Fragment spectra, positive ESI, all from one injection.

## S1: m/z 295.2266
67.0544:39[C5H7+] 71.0856:31[C5H11+] 81.0699:44[C6H9+] 83.0855:35[C6H11+] 85.1012:22[C6H13+] 93.0699:36[C7H9+] 95.0855:40[C7H11+] 99.0804:31[C6H11O+] 107.0855:39[C8H11+] 109.1012:32[C8H13+] 111.0805:73[C7H11O+] 119.0857:27[C9H11+] 121.1011:40[C9H13+] 133.1013:34[C10H13+] 135.1169:29[C10H15+] 137.0963:22[C9H13O+] 147.1168:41[C11H15+] 149.1325:23[C11H17+] 151.1118:43[C10H15O+] 165.1272:37[C11H17O+] 277.2160:100[C18H29O2+] 295.2277:36[C18H31O3+ precursor]
Call: Ion formula C18H31O3+; adduct and structure open. (p = 1.00). RT = 4.9 min

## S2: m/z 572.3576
136.0756:35[C8H10NO+ tyrosine immonium] 159.1169:5[C12H15+] 165.0546:30[C9H9O3+ from *C(Cc1ccc(O)cc1)C(=O)O] 182.0811:100[C9H12NO3+ from *NC(Cc1ccc(O)cc1)C(=O)O] 199.1478:8[C15H19+] 209.1322:20[C16H17+] 211.1478:6[C16H19+] 213.1634:14[C16H21+] 223.1479:5[C17H19+] 225.1636:5[C17H21+] 227.1430:17[C16H19O+] 227.1784:9[C17H23+] 229.1586:4[C16H21O+] 241.1949:5[C18H25+] 255.1733:5 264.1227:14[C14H18NO4+ from *C(C)CCC(=O)NC(Cc1ccc(O)cc1)C(=O)O] 295.2052:5[C21H27O+] 295.2420:5[C22H31+] 319.2416:37[C24H31+] 337.2520:67[C24H33O+] 338.2560:5 518.3265:17[C33H44NO4+]
Call: [M+H]+, C33H49NO7, CC(CCC(=O)NC(Cc1ccc(O)cc1)C(=O)O)C1CCC2C3C(O)CC4CC(O)CCC4(C)C3CC(O)C12C, Tyr-CA [level 2]. RT = 5.2 min

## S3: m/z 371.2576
95.0854:7[C7H11+] 107.0856:7[C8H11+] 109.1012:15[C8H13+] 143.0856:7[C11H11+] 147.1166:7[C11H15+] 157.1013:10[C12H13+] 159.1168:25[C12H15+] 175.1119:8[C12H15O+] 185.1322:8[C14H17+] 197.1324:25[C15H17+] 199.1483:8[C15H19+] 211.1479:18[C16H19+] 213.1635:46[C16H21+] 215.1427:7[C15H19O+] 225.1631:10[C17H21+] 239.1798:7[C18H23+] 243.1378:7[C16H19O2+] 317.2258:8[C24H29+] 335.2366:21[C24H31O+] 353.2471:100[C24H33O2+] 354.2503:14 371.2576:56[C24H35O3+ precursor]
Call: Ion formula C24H35O3+; adduct and structure open. (p = 1.00). RT = 4.9 min

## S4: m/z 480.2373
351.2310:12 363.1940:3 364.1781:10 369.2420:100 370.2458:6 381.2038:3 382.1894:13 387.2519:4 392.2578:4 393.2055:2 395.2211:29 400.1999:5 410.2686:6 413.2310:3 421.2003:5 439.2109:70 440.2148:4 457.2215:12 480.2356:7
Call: No confident match or formula. RT = 5.1 min

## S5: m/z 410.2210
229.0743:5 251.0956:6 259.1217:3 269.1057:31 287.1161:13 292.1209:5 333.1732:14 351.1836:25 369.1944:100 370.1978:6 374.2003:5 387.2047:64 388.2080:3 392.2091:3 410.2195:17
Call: Unknown. RT = 4.9 min

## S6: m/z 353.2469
95.0855:5[C7H11+] 105.0698:5[C8H9+] 107.0856:6[C8H11+] 145.1012:6[C11H13+] 157.1013:6[C12H13+] 159.1168:11[C12H15+] 185.1324:6[C14H17+] 197.1326:9[C15H17+] 199.1480:5[C15H19+] 211.1479:8[C16H19+] 225.1638:9[C17H21+] 235.1478:5[C18H19+] 239.1791:5[C18H23+] 243.1376:6[C16H19O2+] 245.1540:7[C16H21O2+] 252.1863:6[C19H24+•] 253.1583:7[C18H21O+] 253.1942:5[C19H25+] 259.1689:10[C17H23O2+] 271.1686:8[C18H23O2+] 335.2379:12[C24H31O+] 353.2491:100[C24H33O2+ precursor]
Call: Ion formula C24H33O2+; adduct and structure open. Likely class: Steroids and steroid derivatives. (p = 1.00) Co-elutes with S3, which gives this ion as a fragment: possibly formed in the source. RT = 4.9 min

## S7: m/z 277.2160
67.0544:23[C5H7+] 69.0701:14[C5H9+] 71.0856:14[C5H11+] 79.0542:22[C6H7+] 81.0699:32[C6H9+] 93.0699:50[C7H9+] 95.0855:25[C7H11+] 107.0855:39[C8H11+] 109.1011:17[C8H13+] 111.0805:19[C7H11O+] 119.0855:14[C9H11+] 121.1011:30[C9H13+] 133.1011:19[C10H13+] 135.1166:35[C10H15+] 147.1168:19[C11H15+] 149.1325:26[C11H17+] 161.1327:14[C12H17+] 163.1119:20[C11H15O+] 213.9223:27 235.1693:14[C15H23O2+] 259.2047:16[C18H27O+] 277.2159:100[C18H29O2+ precursor]
Call: Ion formula C18H29O2+; adduct and structure open. (p = 1.00). RT = 4.9 min

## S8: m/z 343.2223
114.0914:4[C6H12NO+] 240.2323:3 241.1544:26[C12H21N2O3+] 255.1688:3 311.1962:100[C16H27N2O4+] 312.1991:5 325.2119:5[C17H29N2O4+] 343.2227:12[C17H31N2O5+ precursor]
Call: Ion formula probably C17H31N2O5+. (p = 0.79). RT = 5.1 min

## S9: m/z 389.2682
81.0698:10[C6H9+] 83.0855:25[C6H11+] 95.0856:9[C7H11+] 121.1012:10[C9H13+] 145.1013:9[C11H13+] 147.1166:18[C11H15+] 159.1168:77[C12H15+] 161.1323:16[C12H17+] 175.1120:12[C12H15O+] 177.1273:11[C12H17O+] 181.1223:13[C11H17O2+] 197.1326:13[C15H17+] 211.1483:14[C16H19+] 213.1639:10[C16H21+] 225.1633:13[C17H21+] 271.1684:13[C18H23O2+] 307.2421:10[C23H31+] 317.2268:10[C24H29+] 335.2368:21[C24H31O+] 353.2472:100[C24H33O2+] 371.2578:51[C24H35O3+] 389.2691:9[C24H37O4+ precursor]
Call: Ion formula C24H37O4+; adduct and structure open. Likely class: Steroids and steroid derivatives. (p = 1.00). RT = 4.9 min

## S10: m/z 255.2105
56.9652:1 67.9798:2 76.0393:2 81.0697:4[C6H9+] 84.9597:2 93.0465:2 95.0855:3[C7H11+] 105.0701:3[C8H9+] 107.0853:3[C8H11+] 109.1011:3[C8H13+] 121.1013:3[C9H13+] 135.1169:3[C10H15+] 145.1010:9[C11H13+] 147.1165:11[C11H15+] 159.1169:9[C12H15+] 161.1326:10[C12H17+] 173.1324:11[C13H17+] 185.1323:3[C14H17+] 199.1478:4[C15H19+] 213.1637:2[C16H21+] 232.9284:4 255.2104:100[C19H27+ precursor]
Call: Ion formula C19H27+; adduct and structure open. Likely class: Steroids and steroid derivatives. May be an in-source fragment. (p = 1.00). RT = 5.0 min

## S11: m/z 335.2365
76.0393:8 95.0855:11[C7H11+] 107.0852:6[C8H11+] 119.0857:8[C9H11+] 209.1323:92[C16H17+] 211.1488:9[C16H19+] 223.1484:10[C17H19+] 225.1276:8[C16H17O+] 225.1637:10[C17H21+] 227.1427:69[C16H19O+] 235.1480:24[C18H19+] 241.1596:7[C17H21O+] 249.1641:8[C19H21+] 253.1583:29[C18H21O+] 261.1642:8[C20H21+] 263.1797:7[C20H23+] 275.1797:8[C21H23+] 279.1740:10[C20H23O+] 291.2119:13 317.2261:80[C24H29+] 318.2301:6 335.2370:100[C24H31O+ precursor]
Call: Ion formula probably C24H31O+. (p = 0.85). RT = 5.2 min

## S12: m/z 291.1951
67.0543:13[C5H7+] 81.0698:14[C6H9+] 93.0699:17[C7H9+] 95.0852:17[C7H11+] 105.0699:26[C8H9+] 107.0853:16[C8H11+] 109.1009:20[C8H13+] 119.0856:27[C9H11+] 121.1014:26[C9H13+] 123.0804:33[C8H11O+] 133.1011:21[C10H13+] 135.0802:19[C9H11O+] 137.0960:38[C9H13O+] 147.0805:18[C10H11O+] 149.0958:16[C10H13O+] 161.0959:22[C11H13O+] 165.0906:36[C10H13O2+] 175.1114:17[C12H15O+] 245.1891:42[C17H25O+] 263.2005:56[C17H27O2+] 273.1847:100[C18H25O2+] 291.1951:58[C18H27O3+ precursor]
Call: Ion formula C18H27O3+; adduct and structure open. (p = 1.00). RT = 5.0 min

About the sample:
Organism listed for the study: Mammalia
MS platform: Q Exactive
Method: LC-MS/MS, Q Exactive, DDA
Extract: 50% methanol
Material: in vitro digested food
Data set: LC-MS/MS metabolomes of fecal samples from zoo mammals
Keywords: Feces
